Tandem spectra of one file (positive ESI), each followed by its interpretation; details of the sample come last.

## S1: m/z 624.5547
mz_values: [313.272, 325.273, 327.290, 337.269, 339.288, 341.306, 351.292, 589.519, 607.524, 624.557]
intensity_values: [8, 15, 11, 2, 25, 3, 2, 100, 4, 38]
ann: ["C19H37O3+", "C20H37O3+", "C20H39O3+", null, "C21H39O3+", null, null, "C38H69O4+ (loss of H2O + NH3)", null, "C38H74NO5+ precursor"]
Assignment: Fragments are those of a diacylglycerol. Mass fits DG 35:2, C38H70O5, as [M+NH4]+. Sum composition; the individual chains are not resolved. It comes off at 477 s.

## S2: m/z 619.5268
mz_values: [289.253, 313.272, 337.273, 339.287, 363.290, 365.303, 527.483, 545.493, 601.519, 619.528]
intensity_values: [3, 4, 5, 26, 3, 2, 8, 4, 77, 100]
ann: [null, "C19H37O3+", "C21H37O3+", "C21H39O3+", null, null, "C36H63O2+ (loss of C3H8O3)", "C36H65O3+ (loss of C3H6O2)", "C39H69O4+ (loss of H2O)", "C39H71O5+ precursor"]
Assignment: Ion C39H71O5+, likely [M+H]+ of C39H70O5; structure open. Confidence 0.99. It comes off at 467 s.

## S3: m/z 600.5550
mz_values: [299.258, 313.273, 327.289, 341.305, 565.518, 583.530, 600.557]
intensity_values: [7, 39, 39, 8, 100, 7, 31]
ann: ["C18H35O3+", "C19H37O3+", "C20H39O3+", "C21H41O3+", "C36H69O4+ (loss of H2O + NH3)", "C36H71O5+ (loss of NH3)", "C36H74NO5+ precursor"]
Assignment: Lipid: DG 16:0_17:0 (C36H70O5, [M+NH4]+). It comes off at 484 s.

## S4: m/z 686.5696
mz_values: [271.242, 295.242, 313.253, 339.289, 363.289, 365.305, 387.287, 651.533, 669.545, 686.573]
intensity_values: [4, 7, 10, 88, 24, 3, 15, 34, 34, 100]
ann: ["C20H31+", "C22H31+", "C22H33O+", "C21H39O3+", "C23H39O3+", null, "C25H39O3+", "C43H71O4+ (loss of H2O + NH3)", "C43H73O5+ (loss of NH3)", "C43H76NO5+ precursor"]
Assignment: Lipid: DG 40:6 (C43H72O5, [M+NH4]+). It comes off at 472 s.

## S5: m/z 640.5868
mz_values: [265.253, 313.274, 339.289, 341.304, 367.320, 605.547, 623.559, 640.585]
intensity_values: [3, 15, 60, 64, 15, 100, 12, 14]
ann: [null, "C19H37O3+", "C21H39O3+", "C21H41O3+", "C23H43O3+", "C39H73O4+ (loss of H2O + NH3)", "C39H75O5+ (loss of NH3)", "C39H78NO5+ precursor"]
Assignment: DG 18:0_18:1, C39H74O5, [M+NH4]+; diacylglycerol by its class-specific fragments. Chain lengths come from the fragments; sn-positions and double-bond positions are open. It comes off at 506 s.

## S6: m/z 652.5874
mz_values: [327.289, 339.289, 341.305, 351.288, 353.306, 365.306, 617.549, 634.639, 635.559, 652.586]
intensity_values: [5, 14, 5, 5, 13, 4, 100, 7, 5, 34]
ann: ["C20H39O3+", "C21H39O3+", "C21H41O3+", "C22H39O3+", "C22H41O3+", null, "C40H73O4+ (loss of H2O + NH3)", null, "C40H75O5+ (loss of NH3)", "C40H78NO5+ precursor"]
Assignment: Ion C40H78NO5+, likely [M+NH4]+ of C40H74O5; structure open. Confidence 0.98. It comes off at 501 s.

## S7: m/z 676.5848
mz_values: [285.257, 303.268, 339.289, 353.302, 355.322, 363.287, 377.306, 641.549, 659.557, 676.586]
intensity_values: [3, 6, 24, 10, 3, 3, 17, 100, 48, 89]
ann: [null, "C21H35O+", "C21H39O3+", null, null, null, "C24H41O3+", "C42H73O4+ (loss of H2O + NH3)", "C42H75O5+ (loss of NH3)", "C42H78NO5+ precursor"]
Assignment: diacylglycerol; DG 18:1_21:3; C42H74O5; [M+NH4]+. It comes off at 490 s.

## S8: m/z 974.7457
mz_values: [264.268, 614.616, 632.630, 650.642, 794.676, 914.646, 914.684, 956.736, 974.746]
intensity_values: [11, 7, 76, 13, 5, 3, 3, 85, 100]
ann: ["C18H34N+", null, "C42H82NO2+", "C42H84NO3+", null, null, null, "C54H102NO12+ (loss of H2O)", "C54H104NO13+ precursor"]
Assignment: Ion C54H104NO13+, likely [M+H]+ of C54H103NO13; structure open. Confidence 1.00. It comes off at 491 s.

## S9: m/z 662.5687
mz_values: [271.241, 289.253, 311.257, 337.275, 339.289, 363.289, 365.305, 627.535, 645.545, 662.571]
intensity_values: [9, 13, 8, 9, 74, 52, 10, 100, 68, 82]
ann: ["C20H31+", "C20H33O+", "C19H35O3+", "C21H37O3+", "C21H39O3+", "C23H39O3+", "C23H41O3+", "C41H71O4+ (loss of H2O + NH3)", "C41H73O5+ (loss of NH3)", "C41H76NO5+ precursor"]
Assignment: Lipid: DG 18:1_20:3 (C41H72O5, [M+NH4]+). It comes off at 471 s.

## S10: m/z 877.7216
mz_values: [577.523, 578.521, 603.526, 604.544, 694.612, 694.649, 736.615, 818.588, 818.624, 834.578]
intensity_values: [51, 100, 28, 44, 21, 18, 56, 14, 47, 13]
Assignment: Not annotated. It comes off at 507 s.

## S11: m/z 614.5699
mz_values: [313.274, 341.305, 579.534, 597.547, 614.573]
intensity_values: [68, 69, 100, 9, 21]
ann: ["C19H37O3+", "C21H41O3+", "C37H71O4+ (loss of H2O + NH3)", "C37H73O5+ (loss of NH3)", "C37H76NO5+ precursor"]
Assignment: diacylglycerol; DG 16:0_18:0; C37H72O5; [M+NH4]+. It comes off at 502 s.

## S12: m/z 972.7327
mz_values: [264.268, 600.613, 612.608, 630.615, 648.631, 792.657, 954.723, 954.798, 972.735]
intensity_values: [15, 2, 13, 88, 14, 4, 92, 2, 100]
ann: ["C18H34N+", null, "C42H78NO+", "C42H80NO2+", "C42H82NO3+", "C44H90NO10+", "C54H100NO12+ (loss of H2O)", null, "C54H102NO13+ precursor"]
Assignment: Hex2Cer 18:1;O2/24:1, C54H101NO13, [M+H]+ (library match). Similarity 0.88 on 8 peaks. It comes off at 461 s.

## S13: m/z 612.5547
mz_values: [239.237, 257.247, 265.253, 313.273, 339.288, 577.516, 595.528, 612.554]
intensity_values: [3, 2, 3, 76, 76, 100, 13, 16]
ann: [null, null, null, "C19H37O3+", "C21H39O3+", "C37H69O4+ (loss of H2O + NH3)", "C37H71O5+ (loss of NH3)", "C37H74NO5+ precursor"]
Assignment: [M+NH4]+ of DG 16:0_18:1, C37H70O5 (rule-based lipid annotation). Chain lengths come from the fragments; sn-positions and double-bond positions are open. It comes off at 475 s.

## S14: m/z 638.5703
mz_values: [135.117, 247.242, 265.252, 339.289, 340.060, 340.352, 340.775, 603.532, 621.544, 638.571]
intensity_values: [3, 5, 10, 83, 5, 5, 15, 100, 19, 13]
ann: [null, "C18H31+", "C18H33O+", "C21H39O3+", null, null, null, "C39H71O4+ (loss of H2O + NH3)", "C39H73O5+ (loss of NH3)", "C39H76NO5+ precursor"]
Assignment: diacylglycerol; DG 18:1_18:1; C39H72O5; [M+NH4]+. Double-bond positions are not determined. It comes off at 480 s.

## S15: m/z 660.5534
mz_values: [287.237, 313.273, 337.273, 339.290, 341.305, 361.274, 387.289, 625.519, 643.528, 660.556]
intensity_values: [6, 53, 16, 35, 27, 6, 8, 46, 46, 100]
ann: ["C20H31O+", "C19H37O3+", "C21H37O3+", "C21H39O3+", "C21H41O3+", "C23H37O3+", "C25H39O3+", "C41H69O4+ (loss of H2O + NH3)", "C41H71O5+ (loss of NH3)", "C41H74NO5+ precursor"]
Assignment: Fragments are those of a diacylglycerol. Mass fits DG 38:5, C41H70O5, as [M+NH4]+. Only the total of carbons and double bonds is known. It comes off at 465 s.

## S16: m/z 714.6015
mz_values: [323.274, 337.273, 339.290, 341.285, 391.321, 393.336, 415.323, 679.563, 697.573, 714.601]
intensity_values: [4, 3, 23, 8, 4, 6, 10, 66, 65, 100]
ann: ["C24H35+", "C21H37O3+", "C21H39O3+", "C24H37O+", "C25H43O3+", "C25H45O3+", "C27H43O3+", "C45H75O4+ (loss of H2O + NH3)", "C45H77O5+ (loss of NH3)", "C45H80NO5+ precursor"]
Assignment: Fragments are those of a diacylglycerol. Mass fits DG 18:1_24:5, C45H76O5, as [M+NH4]+. Chain lengths come from the fragments; sn-positions and double-bond positions are open. It comes off at 492 s.

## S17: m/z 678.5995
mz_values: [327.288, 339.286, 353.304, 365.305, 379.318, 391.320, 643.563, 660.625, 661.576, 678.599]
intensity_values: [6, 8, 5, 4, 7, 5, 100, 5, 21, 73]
ann: ["C20H39O3+", null, "C22H41O3+", "C23H41O3+", "C24H43O3+", "C25H43O3+", "C42H75O4+ (loss of H2O + NH3)", null, "C42H77O5+ (loss of NH3)", "C42H80NO5+ precursor"]
Assignment: Ion C42H80NO5+, likely [M+NH4]+ of C42H76O5; structure open. Confidence 1.00. It comes off at 506 s.

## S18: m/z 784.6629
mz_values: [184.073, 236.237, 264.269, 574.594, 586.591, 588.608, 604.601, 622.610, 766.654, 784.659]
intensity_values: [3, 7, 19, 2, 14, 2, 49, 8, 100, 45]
ann: [null, "C16H30N+", "C18H34N+", null, "C40H76NO+", null, "C40H78NO2+", "C40H80NO3+", "C46H88NO7+ (loss of H2O)", "C46H90NO8+ precursor"]
Assignment: Ion C46H90NO8+, likely [M+H]+ of C46H89NO8; structure open. Confidence 1.00. It comes off at 476 s.

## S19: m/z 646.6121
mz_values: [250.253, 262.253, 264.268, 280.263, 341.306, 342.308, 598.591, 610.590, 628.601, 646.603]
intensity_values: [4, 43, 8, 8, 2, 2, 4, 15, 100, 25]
ann: ["C17H32N+", "C18H32N+", "C18H34N+", "C18H34NO+", null, null, null, "C42H76NO+ (loss of 2 H2O)", "C42H78NO2+ (loss of H2O)", null]
Assignment: Ion C42H80NO3+, likely [M+H]+ of C42H79NO3; structure open. Confidence 0.99. It comes off at 485 s.

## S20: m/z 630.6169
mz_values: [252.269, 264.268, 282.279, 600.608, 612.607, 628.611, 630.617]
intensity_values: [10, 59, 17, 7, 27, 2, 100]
ann: ["C17H34N+", "C18H34N+", "C18H36NO+", "C41H78NO+ (loss of CH2O)", "C42H78NO+ (loss of H2O)", null, null]
Assignment: Ion formula C42H80NO2+; adduct and structure open. Likely class: Sphingolipids. Confidence 1.00. It comes off at 508 s.

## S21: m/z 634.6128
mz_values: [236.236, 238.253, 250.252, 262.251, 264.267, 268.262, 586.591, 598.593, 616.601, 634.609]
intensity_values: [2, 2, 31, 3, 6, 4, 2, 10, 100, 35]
ann: [null, null, "C17H32N+", null, null, "C17H34NO+", null, "C41H76NO+ (loss of 2 H2O)", "C41H78NO2+ (loss of H2O)", "C41H80NO3+ precursor"]
Assignment: Ion C41H80NO3+, likely [M+H]+ of C41H79NO3; structure open. Confidence 0.97. It comes off at 497 s.

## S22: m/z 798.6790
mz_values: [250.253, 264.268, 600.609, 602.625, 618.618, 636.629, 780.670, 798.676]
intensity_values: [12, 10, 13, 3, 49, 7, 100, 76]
ann: ["C17H32N+", "C18H34N+", "C41H78NO+", null, "C41H80NO2+", "C41H82NO3+", "C47H90NO7+ (loss of H2O)", "C47H92NO8+ precursor"]
Assignment: Ion C47H92NO8+, likely [M+H]+ of C47H91NO8; structure open. Confidence 1.00. It comes off at 491 s.

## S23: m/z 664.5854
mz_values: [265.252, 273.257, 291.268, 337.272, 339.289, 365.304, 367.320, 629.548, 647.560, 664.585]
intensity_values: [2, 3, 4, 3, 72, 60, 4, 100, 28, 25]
ann: [null, null, "C20H35O+", null, "C21H39O3+", "C23H41O3+", null, "C41H73O4+ (loss of H2O + NH3)", "C41H75O5+ (loss of NH3)", "C41H78NO5+ precursor"]
Assignment: Head-group and chain ions give diacylglycerol: DG 18:1_20:2, C41H74O5, [M+NH4]+. It comes off at 490 s.

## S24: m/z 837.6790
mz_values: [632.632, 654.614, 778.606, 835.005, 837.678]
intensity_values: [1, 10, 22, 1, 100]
ann: [null, "C42H81NNaO2+", "C44H86NNaO6P+ (loss of C3H9N)", null, "C47H95N2NaO6P+ precursor"]
Assignment: Lipid SM 42:1;O2 (C47H95N2O6P, [M+Na]+); chains and positions are not fixed. Confidence 0.94. It comes off at 472 s.

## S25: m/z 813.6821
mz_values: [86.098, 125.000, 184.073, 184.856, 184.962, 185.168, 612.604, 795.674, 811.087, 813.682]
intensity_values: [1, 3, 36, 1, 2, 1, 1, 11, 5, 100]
ann: [null, "C2H6O4P+", "C5H15NO4P+", null, null, null, null, "C47H92N2O5P+ (loss of H2O)", null, "C47H94N2O6P+ precursor"]
Assignment: Fragments are those of a sphingomyelin. Mass fits SM 42:2;O2, C47H93N2O6P, as [M+H]+. It comes off at 460 s.

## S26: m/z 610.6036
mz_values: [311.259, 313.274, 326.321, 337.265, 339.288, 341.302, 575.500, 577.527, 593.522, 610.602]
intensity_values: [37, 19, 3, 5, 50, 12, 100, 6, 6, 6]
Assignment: No confident match or formula. It comes off at 479 s.

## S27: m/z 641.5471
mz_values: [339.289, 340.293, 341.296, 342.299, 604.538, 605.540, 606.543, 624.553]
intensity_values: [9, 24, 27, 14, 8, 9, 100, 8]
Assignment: No confident match or formula. It comes off at 485 s.

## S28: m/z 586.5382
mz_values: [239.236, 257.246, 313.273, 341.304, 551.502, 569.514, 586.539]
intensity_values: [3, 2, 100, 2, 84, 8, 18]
ann: [null, null, "C19H37O3+", null, "C35H67O4+ (loss of H2O + NH3)", "C35H69O5+ (loss of NH3)", "C35H72NO5+ precursor"]
Assignment: Head-group and chain ions give diacylglycerol: DG 16:0_16:0, C35H68O5, [M+NH4]+. It comes off at 471 s.

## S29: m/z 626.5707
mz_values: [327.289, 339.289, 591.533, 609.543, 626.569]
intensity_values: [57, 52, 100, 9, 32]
ann: ["C20H39O3+", "C21H39O3+", "C38H71O4+ (loss of H2O + NH3)", "C38H73O5+ (loss of NH3)", "C38H76NO5+ precursor"]
Assignment: Level 3: DG 17:0_18:1 | C38H72O5 | [M+NH4]+. It comes off at 487 s.

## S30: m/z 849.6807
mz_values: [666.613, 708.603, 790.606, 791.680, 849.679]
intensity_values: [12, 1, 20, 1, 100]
ann: [null, null, "C45H86NNaO6P+ (loss of C3H9N)", null, "C48H95N2NaO6P+ precursor"]
Assignment: Lipid SM 43:2;O2 (C48H95N2O6P, [M+Na]+); chains and positions are not fixed. Confidence 0.96. It comes off at 473 s.

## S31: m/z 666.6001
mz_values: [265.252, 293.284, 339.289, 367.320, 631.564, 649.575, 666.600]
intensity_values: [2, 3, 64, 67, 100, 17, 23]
ann: [null, null, "C21H39O3+", "C23H43O3+", "C41H75O4+ (loss of H2O + NH3)", "C41H77O5+ (loss of NH3)", "C41H80NO5+ precursor"]
Assignment: [M+NH4]+ of DG 18:1_20:1, C41H76O5 (rule-based lipid annotation). It comes off at 508 s.

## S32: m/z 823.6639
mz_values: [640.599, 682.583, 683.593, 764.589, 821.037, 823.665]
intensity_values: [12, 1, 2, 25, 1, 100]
ann: [null, null, null, "C43H84NNaO6P+ (loss of C3H9N)", null, "C46H93N2NaO6P+ precursor"]
Assignment: Ion C46H93N2NaO6P+, likely [M+Na]+ of C46H93N2O6P; structure open. Confidence 0.99. It comes off at 481 s.

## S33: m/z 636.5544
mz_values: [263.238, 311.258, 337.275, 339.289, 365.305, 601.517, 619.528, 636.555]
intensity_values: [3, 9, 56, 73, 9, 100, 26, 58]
ann: [null, "C19H35O3+", "C21H37O3+", "C21H39O3+", "C23H41O3+", "C39H69O4+ (loss of H2O + NH3)", "C39H71O5+ (loss of NH3)", "C39H74NO5+ precursor"]
Assignment: Head-group and chain ions give diacylglycerol: DG 18:1_18:2, C39H70O5, [M+NH4]+. Double-bond positions are not determined. It comes off at 459 s.

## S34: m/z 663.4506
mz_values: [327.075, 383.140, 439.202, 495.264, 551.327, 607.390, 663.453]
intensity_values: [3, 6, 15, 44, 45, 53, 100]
ann: [null, "C22H24O4P+", "C26H32O4P+", "C30H40O4P+", "C34H48O4P+", "C38H56O4P+ (loss of C4H8)", "C42H64O4P+ precursor"]
Assignment: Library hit: Tris(2,4-di-tert-butylphenyl)phosphate; C42H63O4P; [M+H]+; CC(C)(C)c1ccc(OP(=O)(Oc2ccc(C(C)(C)C)cc2C(C)(C)C)Oc2ccc(C(C)(C)C)cc2C(C)(C)C)c(C(C)(C)C)c1. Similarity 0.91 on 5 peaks. It comes off at 459 s.

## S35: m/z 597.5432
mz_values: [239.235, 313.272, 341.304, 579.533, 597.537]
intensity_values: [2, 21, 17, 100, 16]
ann: [null, "C19H37O3+", "C21H41O3+", "C37H71O4+ (loss of H2O)", null]
Assignment: Ion C37H73O5+, likely [M+H]+ of C37H72O5; structure open. Confidence 1.00. It comes off at 505 s.

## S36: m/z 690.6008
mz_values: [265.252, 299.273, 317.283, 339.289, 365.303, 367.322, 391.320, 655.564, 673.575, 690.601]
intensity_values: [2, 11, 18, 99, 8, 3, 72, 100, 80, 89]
ann: [null, "C22H35+", "C22H37O+", "C21H39O3+", null, null, "C25H43O3+", "C43H75O4+ (loss of H2O + NH3)", "C43H77O5+ (loss of NH3)", "C43H80NO5+ precursor"]
Assignment: diacylglycerol; DG 18:1_22:3; C43H76O5; [M+NH4]+. It comes off at 498 s.

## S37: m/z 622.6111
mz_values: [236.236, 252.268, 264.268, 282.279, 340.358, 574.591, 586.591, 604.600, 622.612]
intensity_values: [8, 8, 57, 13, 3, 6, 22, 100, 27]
ann: ["C16H30N+", "C17H34N+", "C18H34N+", "C18H36NO+", null, "C39H76NO+ (loss of CH4O2)", "C40H76NO+ (loss of 2 H2O)", "C40H78NO2+ (loss of H2O)", "C40H80NO3+ precursor"]
Assignment: Fragments are those of a ceramide. Mass fits Cer 18:1;O2/22:0, C40H79NO3, as [M+H]+. It comes off at 507 s.

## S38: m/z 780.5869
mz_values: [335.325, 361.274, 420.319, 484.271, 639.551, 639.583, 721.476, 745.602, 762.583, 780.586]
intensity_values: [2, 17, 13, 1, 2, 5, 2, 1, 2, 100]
ann: [null, "C23H37O3+", null, null, null, "C40H80O3P+", null, null, "C45H81NO6P+ (loss of H2O)", "C45H83NO7P+ precursor"]
Assignment: Ion C45H83NO7P+, likely [M+H]+ of C45H82NO7P; structure open. Likely class: Glycerophospholipids. Confidence 0.94. It comes off at 470 s.

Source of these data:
Species: Homo sapiens
Study design: Lipidomics of HuH-7_Lok liver cells with stable overexpression of NAFLD-associated genes (TM6SF2 wild type and E167K variant) or antisense knockdown, grown in delipidated serum medium and loaded with oleic acid. The design compares variant and wild-type overexpression with vector controls, and knockdown with scrambled controls.
Strain: HuH-7_Lok
Dose: 200 uM
Material: cells
Treatment: BSA-oleic acid
Genotype: LOC antisense knockdown
Medium: delipidated serum DMEM
Time: 24 hours
Method: positive mode QTOF
Dataset: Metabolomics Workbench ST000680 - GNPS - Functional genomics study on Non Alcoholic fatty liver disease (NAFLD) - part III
